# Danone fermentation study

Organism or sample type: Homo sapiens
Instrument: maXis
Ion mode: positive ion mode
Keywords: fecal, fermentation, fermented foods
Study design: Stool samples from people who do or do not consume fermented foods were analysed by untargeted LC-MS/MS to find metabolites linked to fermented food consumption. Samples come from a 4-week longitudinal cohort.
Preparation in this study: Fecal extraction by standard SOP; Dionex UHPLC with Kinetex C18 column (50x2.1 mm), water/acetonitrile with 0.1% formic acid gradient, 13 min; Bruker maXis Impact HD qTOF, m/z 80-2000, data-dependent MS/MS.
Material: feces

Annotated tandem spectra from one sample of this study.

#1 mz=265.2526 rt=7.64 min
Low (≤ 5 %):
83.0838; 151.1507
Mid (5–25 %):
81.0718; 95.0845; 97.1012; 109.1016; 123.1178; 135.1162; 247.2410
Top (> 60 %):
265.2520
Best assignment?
Composition C18H33O+; not identified further. Likely class: Fatty Acyls.
Peak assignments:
  95.0845 C7H11+
  97.1012 C7H13+
  109.1016 C8H13+
  135.1162 C10H15+
  247.2410 C18H31+
  265.2520 C18H33O+ precursor

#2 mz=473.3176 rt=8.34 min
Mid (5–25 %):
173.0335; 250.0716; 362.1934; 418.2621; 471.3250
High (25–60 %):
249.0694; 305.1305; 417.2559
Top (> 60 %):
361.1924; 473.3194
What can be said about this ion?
Likely formula C29H45O3P ([M+H]+, ion C29H46O3P+). Likely class: Benzene and substituted derivatives.
Peak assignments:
  305.1305 C17H22O3P+
  361.1924 C21H30O3P+
  417.2559 C25H38O3P+
  473.3194 C29H46O3P+ precursor
Candidates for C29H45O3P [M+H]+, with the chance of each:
  CC(C)(C)c1ccc(OP(C)(=O)Oc2ccc(C(C)(C)C)cc2C(C)(C)C)c(C(C)(C)C)c1, p=25%
  bis(2,4-ditert-butylphenyl) methyl phosphite, COP(Oc1ccc(C(C)(C)C)cc1C(C)(C)C)Oc1ccc(C(C)(C)C)cc1C(C)(C)C, p=14%
  Cc1cc(C(C)(C)C)c(OP(O)Oc2ccc(C(C)(C)C)cc2C(C)(C)C)c(C(C)(C)C)c1, p=11%
  other, p=50%

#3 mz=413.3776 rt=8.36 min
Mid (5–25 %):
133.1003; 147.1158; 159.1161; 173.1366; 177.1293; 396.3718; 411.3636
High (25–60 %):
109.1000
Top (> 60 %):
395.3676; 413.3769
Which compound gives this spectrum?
Composition C29H49O+; not identified further. Likely class: Steroids and steroid derivatives.
Peak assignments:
  109.1000 C8H13+
  133.1003 C10H13+
  147.1158 C11H15+
  159.1161 C12H15+
  395.3676 C29H47+
  413.3769 C29H49O+ precursor
Candidates, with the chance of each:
  Ikshusterol, CCC(CCC(C)C1CCC2C3C(O)C=C4CC(O)CCC4(C)C3CCC12C)C(C)C as [M+H-H2O]+, p=6%
  CCC(C=CC(C)C1CCC2C3CC=C4CCCC(O)C4(C)C3CCC12C)C(C)C as [M+H]+, p=5%
  other, p=89%

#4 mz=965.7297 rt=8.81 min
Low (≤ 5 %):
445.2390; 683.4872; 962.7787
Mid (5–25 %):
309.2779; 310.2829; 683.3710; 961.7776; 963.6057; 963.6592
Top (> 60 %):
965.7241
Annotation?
Unassigned.

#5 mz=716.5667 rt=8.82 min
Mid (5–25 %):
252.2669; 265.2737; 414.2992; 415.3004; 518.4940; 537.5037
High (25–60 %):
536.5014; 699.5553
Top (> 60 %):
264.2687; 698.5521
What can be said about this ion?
Likely formula C40H77NO9 ([M+H]+, ion C40H78NO9+). Likely class: Sphingolipids.
Peak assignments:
  252.2669 C17H34N+
  264.2687 C18H34N+
  518.4940 C34H64NO2+
  536.5014 C34H66NO3+
  698.5521 C40H76NO8+

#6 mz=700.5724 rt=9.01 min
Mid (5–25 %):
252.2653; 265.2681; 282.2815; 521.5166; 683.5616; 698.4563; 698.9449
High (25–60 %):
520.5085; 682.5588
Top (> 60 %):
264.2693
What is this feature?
Fragments are those of a hexosylceramide. Mass fits HexCer 18:1;O2/16:0, C40H77NO8, as [M+H]+.
Peak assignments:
  264.2693 C18H34N+
  520.5085 C34H66NO2+
  682.5588 C40H76NO7+
